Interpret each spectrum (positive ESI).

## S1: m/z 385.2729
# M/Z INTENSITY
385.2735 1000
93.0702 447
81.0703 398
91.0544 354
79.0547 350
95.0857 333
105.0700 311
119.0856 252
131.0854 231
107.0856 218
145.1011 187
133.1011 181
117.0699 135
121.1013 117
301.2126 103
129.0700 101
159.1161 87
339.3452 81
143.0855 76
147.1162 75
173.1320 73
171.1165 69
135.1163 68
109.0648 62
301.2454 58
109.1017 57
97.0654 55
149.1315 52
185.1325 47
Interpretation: Composition C25H37O3+; not identified further. Elutes at 6.2 min. Collision energy 25.
Annotated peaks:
- m/z 385.2735 C25H37O3+ precursor
- m/z 185.1325 C14H17+
- m/z 173.1320 C13H17+
- m/z 171.1165 C13H15+
- m/z 147.1162 C11H15+
- m/z 145.1011 C11H13+
- m/z 143.0855 C11H11+
- m/z 135.1163 C10H15+
- m/z 133.1011 C10H13+
- m/z 131.0854 C10H11+
- m/z 129.0700 C10H9+
- m/z 121.1013 C9H13+
- m/z 119.0856 C9H11+
- m/z 117.0699 C9H9+
- m/z 109.1017 C8H13+
- m/z 109.0648 C7H9O+
- m/z 107.0856 C8H11+
- m/z 105.0700 C8H9+
- m/z 97.0654 C6H9O+
- m/z 95.0857 C7H11+
- m/z 93.0702 C7H9+
- m/z 91.0544 C7H7+
- m/z 81.0703 C6H9+
- m/z 79.0547 C6H7+

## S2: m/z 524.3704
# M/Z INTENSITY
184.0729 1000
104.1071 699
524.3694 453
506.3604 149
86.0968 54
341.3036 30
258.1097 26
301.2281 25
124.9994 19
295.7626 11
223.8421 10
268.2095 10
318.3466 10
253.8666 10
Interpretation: [M+H]+ of LPC 18:0, C26H54NO7P (rule-based lipid annotation). Elutes at 6.2 min. Collision energy 25.
Annotated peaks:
- m/z 524.3694 C26H55NO7P+ precursor
- m/z 506.3604 C26H53NO6P+
- m/z 184.0729 C5H15NO4P+
- m/z 104.1071 C5H14NO+
- m/z 86.0968 C5H12N+

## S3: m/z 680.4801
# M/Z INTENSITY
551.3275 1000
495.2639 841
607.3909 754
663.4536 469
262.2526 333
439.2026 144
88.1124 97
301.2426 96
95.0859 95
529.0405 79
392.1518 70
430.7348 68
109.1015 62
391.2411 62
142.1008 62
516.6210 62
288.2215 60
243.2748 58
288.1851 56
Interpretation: Composition C42H67NO4P+; not identified further. Elutes at 6.2 min. Collision energy 25.
Annotated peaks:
- m/z 663.4536 C42H64O4P+
- m/z 607.3909 C38H56O4P+
- m/z 551.3275 C34H48O4P+
- m/z 439.2026 C26H32O4P+
- m/z 391.2411 C23H36O3P+
- m/z 262.2526 C18H32N+
- m/z 109.1015 C8H13+
- m/z 95.0859 C7H11+

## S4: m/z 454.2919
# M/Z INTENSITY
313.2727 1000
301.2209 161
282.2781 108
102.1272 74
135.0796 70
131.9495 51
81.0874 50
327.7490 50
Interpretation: lysophosphatidylethanolamine; LPE 16:0; C21H44NO7P; [M+H]+. Elutes at 6.2 min. Collision energy 25.
Annotated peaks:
- m/z 102.1272 C6H16N+

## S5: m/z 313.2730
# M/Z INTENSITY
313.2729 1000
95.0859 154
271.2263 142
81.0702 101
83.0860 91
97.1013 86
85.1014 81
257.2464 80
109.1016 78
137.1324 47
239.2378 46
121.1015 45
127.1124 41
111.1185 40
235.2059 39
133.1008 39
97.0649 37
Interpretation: Composition C19H37O3+; not identified further. Possibly formed in the source. Elutes at 6.2 min. Collision energy 25.
Annotated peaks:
- m/z 313.2729 C19H37O3+ precursor
- m/z 271.2263 C16H31O3+
- m/z 239.2378 C16H31O+
- m/z 235.2059 C16H27O+
- m/z 137.1324 C10H17+
- m/z 133.1008 C10H13+
- m/z 127.1124 C8H15O+
- m/z 121.1015 C9H13+
- m/z 109.1016 C8H13+
- m/z 97.1013 C7H13+
- m/z 97.0649 C6H9O+
- m/z 95.0859 C7H11+
- m/z 85.1014 C6H13+
- m/z 83.0860 C6H11+
- m/z 81.0702 C6H9+

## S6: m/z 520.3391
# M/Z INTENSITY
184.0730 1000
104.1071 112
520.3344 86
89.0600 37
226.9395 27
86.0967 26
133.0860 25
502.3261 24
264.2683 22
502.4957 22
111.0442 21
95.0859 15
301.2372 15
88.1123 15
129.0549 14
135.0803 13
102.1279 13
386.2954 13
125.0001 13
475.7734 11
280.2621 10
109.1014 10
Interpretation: Lipid: LPC 18:2 (C26H50NO7P, [M+H]+). Elutes at 6.2 min. Collision energy 25.
Annotated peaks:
- m/z 184.0730 C5H15NO4P+
- m/z 104.1071 C5H14NO+

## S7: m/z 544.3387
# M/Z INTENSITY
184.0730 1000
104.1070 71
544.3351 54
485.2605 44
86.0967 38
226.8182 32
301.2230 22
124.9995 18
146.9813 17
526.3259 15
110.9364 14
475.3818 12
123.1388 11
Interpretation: Fragments are those of a lysophosphatidylcholine. Mass fits LPC 20:4, C28H50NO7P, as [M+H]+. Elutes at 6.2 min. Collision energy 25.
Annotated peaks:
- m/z 544.3351 C28H51NO7P+ precursor
- m/z 184.0730 C5H15NO4P+
- m/z 104.1070 C5H14NO+

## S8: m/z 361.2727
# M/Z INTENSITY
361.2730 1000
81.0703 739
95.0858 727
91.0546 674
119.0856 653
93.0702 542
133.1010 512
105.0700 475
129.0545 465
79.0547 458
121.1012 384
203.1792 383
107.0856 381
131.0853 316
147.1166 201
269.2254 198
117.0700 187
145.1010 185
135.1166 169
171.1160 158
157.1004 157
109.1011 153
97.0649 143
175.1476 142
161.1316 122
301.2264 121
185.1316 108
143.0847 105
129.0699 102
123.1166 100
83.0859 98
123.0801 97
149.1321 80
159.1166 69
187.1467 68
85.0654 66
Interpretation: Composition C23H37O3+; not identified further. Elutes at 6.2 min. Collision energy 25.
Annotated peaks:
- m/z 361.2730 C23H37O3+ precursor
- m/z 203.1792 C15H23+
- m/z 175.1476 C13H19+
- m/z 159.1166 C12H15+
- m/z 149.1321 C11H17+
- m/z 147.1166 C11H15+
- m/z 145.1010 C11H13+
- m/z 135.1166 C10H15+
- m/z 133.1010 C10H13+
- m/z 131.0853 C10H11+
- m/z 129.0699 C10H9+
- m/z 129.0545 C6H9O3+
- m/z 123.1166 C9H15+
- m/z 123.0801 C8H11O+
- m/z 121.1012 C9H13+
- m/z 119.0856 C9H11+
- m/z 117.0700 C9H9+
- m/z 109.1011 C8H13+
- m/z 107.0856 C8H11+
- m/z 105.0700 C8H9+
- m/z 97.0649 C6H9O+
- m/z 95.0858 C7H11+
- m/z 93.0702 C7H9+
- m/z 91.0546 C7H7+
- m/z 85.0654 C5H9O+
- m/z 83.0859 C6H11+
- m/z 81.0703 C6H9+
- m/z 79.0547 C6H7+

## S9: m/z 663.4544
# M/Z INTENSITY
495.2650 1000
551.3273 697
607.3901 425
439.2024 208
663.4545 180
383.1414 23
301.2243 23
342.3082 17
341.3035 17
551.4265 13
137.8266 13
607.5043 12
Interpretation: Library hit: Tris(2,4-di-tert-butylphenyl)phosphate; C42H63O4P; [M+H]+; CC(C)(C)c1ccc(OP(=O)(Oc2ccc(C(C)(C)C)cc2C(C)(C)C)Oc2ccc(C(C)(C)C)cc2C(C)(C)C)c(C(C)(C)C)c1. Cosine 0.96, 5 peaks. Co-elutes with S3, which gives this ion as a fragment: possibly formed in the source. Elutes at 6.2 min. Collision energy 25.
Annotated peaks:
- m/z 663.4545 C42H64O4P+ precursor
- m/z 607.3901 C38H56O4P+
- m/z 551.3273 C34H48O4P+
- m/z 495.2650 C30H40O4P+
- m/z 439.2024 C26H32O4P+
- m/z 383.1414 C22H24O4P+

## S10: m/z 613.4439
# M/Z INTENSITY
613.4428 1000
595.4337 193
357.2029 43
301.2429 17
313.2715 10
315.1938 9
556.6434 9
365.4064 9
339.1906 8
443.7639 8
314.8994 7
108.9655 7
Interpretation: Unknown. Elutes at 6.2 min. Collision energy 25.

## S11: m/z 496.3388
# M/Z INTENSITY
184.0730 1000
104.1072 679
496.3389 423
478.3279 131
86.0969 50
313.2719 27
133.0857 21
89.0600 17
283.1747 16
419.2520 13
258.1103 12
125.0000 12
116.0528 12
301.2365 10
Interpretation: Lipid: LPC 16:0 (C24H50NO7P, [M+H]+). Branching and the place of the chain on the backbone are not determined. Elutes at 6.2 min. Collision energy 25.
Annotated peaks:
- m/z 496.3389 C24H51NO7P+ precursor
- m/z 184.0730 C5H15NO4P+
- m/z 104.1072 C5H14NO+
- m/z 86.0969 C5H12N+

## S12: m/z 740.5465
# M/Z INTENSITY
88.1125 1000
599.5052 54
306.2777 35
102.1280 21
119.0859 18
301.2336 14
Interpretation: Unknown. Elutes at 6.3 min. Collision energy 25.

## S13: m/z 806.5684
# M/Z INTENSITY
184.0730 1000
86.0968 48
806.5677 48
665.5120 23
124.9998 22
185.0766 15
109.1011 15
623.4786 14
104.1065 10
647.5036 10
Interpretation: PC 38:6, C46H80NO8P, [M+H]+; phosphatidylcholine by its class-specific fragments. Elutes at 6.3 min. Collision energy 25.
Annotated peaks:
- m/z 806.5677 C46H81NO8P+ precursor
- m/z 184.0730 C5H15NO4P+
- m/z 86.0968 C5H12N+

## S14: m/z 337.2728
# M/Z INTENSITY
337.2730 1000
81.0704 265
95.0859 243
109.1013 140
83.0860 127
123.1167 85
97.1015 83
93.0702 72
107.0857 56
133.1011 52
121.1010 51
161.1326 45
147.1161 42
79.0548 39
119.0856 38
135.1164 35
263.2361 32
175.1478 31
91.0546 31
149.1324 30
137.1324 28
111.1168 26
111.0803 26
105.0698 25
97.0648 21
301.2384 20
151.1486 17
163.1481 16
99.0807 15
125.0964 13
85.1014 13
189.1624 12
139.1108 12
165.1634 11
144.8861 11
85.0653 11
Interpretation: Composition C21H37O3+; not identified further. Possibly formed in the source. Elutes at 6.3 min. Collision energy 25.
Annotated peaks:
- m/z 337.2730 C21H37O3+ precursor
- m/z 175.1478 C13H19+
- m/z 165.1634 C12H21+
- m/z 163.1481 C12H19+
- m/z 161.1326 C12H17+
- m/z 151.1486 C11H19+
- m/z 149.1324 C11H17+
- m/z 137.1324 C10H17+
- m/z 135.1164 C10H15+
- m/z 133.1011 C10H13+
- m/z 125.0964 C8H13O+
- m/z 123.1167 C9H15+
- m/z 121.1010 C9H13+
- m/z 119.0856 C9H11+
- m/z 111.1168 C8H15+
- m/z 111.0803 C7H11O+
- m/z 109.1013 C8H13+
- m/z 107.0857 C8H11+
- m/z 105.0698 C8H9+
- m/z 99.0807 C6H11O+
- m/z 97.1015 C7H13+
- m/z 97.0648 C6H9O+
- m/z 95.0859 C7H11+
- m/z 93.0702 C7H9+
- m/z 91.0546 C7H7+
- m/z 85.1014 C6H13+
- m/z 85.0653 C5H9O+
- m/z 83.0860 C6H11+
- m/z 81.0704 C6H9+
- m/z 79.0548 C6H7+

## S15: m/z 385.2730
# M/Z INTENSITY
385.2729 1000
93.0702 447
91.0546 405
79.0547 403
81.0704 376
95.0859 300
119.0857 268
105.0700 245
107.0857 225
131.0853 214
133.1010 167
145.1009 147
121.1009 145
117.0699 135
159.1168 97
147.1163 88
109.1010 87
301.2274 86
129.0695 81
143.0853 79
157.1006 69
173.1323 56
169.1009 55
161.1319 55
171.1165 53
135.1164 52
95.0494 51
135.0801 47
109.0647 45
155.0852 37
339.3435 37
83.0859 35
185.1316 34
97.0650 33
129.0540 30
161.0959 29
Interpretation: Composition C25H37O3+; not identified further. Possibly formed in the source. Elutes at 6.3 min. Collision energy 25.
Annotated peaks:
- m/z 385.2729 C25H37O3+ precursor
- m/z 173.1323 C13H17+
- m/z 171.1165 C13H15+
- m/z 169.1009 C13H13+
- m/z 161.1319 C12H17+
- m/z 161.0959 C11H13O+
- m/z 159.1168 C12H15+
- m/z 157.1006 C12H13+
- m/z 155.0852 C12H11+
- m/z 147.1163 C11H15+
- m/z 145.1009 C11H13+
- m/z 143.0853 C11H11+
- m/z 135.1164 C10H15+
- m/z 135.0801 C9H11O+
- m/z 133.1010 C10H13+
- m/z 131.0853 C10H11+
- m/z 129.0695 C10H9+
- m/z 129.0540 C6H9O3+
- m/z 121.1009 C9H13+
- m/z 119.0857 C9H11+
- m/z 117.0699 C9H9+
- m/z 109.1010 C8H13+
- m/z 109.0647 C7H9O+
- m/z 107.0857 C8H11+
- m/z 105.0700 C8H9+
- m/z 97.0650 C6H9O+
- m/z 95.0859 C7H11+
- m/z 95.0494 C6H7O+
- m/z 93.0702 C7H9+
- m/z 91.0546 C7H7+
- m/z 83.0859 C6H11+
- m/z 81.0704 C6H9+
- m/z 79.0547 C6H7+

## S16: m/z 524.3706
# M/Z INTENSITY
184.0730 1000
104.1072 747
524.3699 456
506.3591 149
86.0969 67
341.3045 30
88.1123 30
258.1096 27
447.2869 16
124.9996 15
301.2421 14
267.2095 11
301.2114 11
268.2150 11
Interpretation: Fragments are those of a lysophosphatidylcholine. Mass fits LPC 18:0, C26H54NO7P, as [M+H]+. Elutes at 6.3 min. Collision energy 25.
Annotated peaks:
- m/z 524.3699 C26H55NO7P+ precursor
- m/z 184.0730 C5H15NO4P+
- m/z 104.1072 C5H14NO+
- m/z 86.0969 C5H12N+

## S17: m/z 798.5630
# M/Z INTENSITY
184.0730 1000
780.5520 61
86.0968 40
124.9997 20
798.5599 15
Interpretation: [M+H]+ of PC 36:4;O, C44H80NO9P. Elutes at 6.3 min. Collision energy 25.
Annotated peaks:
- m/z 798.5599 C44H81NO9P+ precursor
- m/z 780.5520 C44H79NO8P+
- m/z 184.0730 C5H15NO4P+
- m/z 86.0968 C5H12N+

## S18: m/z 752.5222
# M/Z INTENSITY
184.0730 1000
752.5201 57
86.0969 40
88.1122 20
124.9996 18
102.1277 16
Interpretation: [M+H]+ of PC 34:5, C42H74NO8P (rule-based lipid annotation). Elutes at 6.3 min. Collision energy 25.
Annotated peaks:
- m/z 752.5201 C42H75NO8P+ precursor
- m/z 184.0730 C5H15NO4P+

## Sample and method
Source: Mus musculus
MS platform: Thermo Q Exactive Plus Orbitrap
Time: 3 h NAC
Genotype: wild type
Method: positive mode, reversed phase C18
Treatment: 24 h fasting then N-acetylcysteine
Material: liver
Sample: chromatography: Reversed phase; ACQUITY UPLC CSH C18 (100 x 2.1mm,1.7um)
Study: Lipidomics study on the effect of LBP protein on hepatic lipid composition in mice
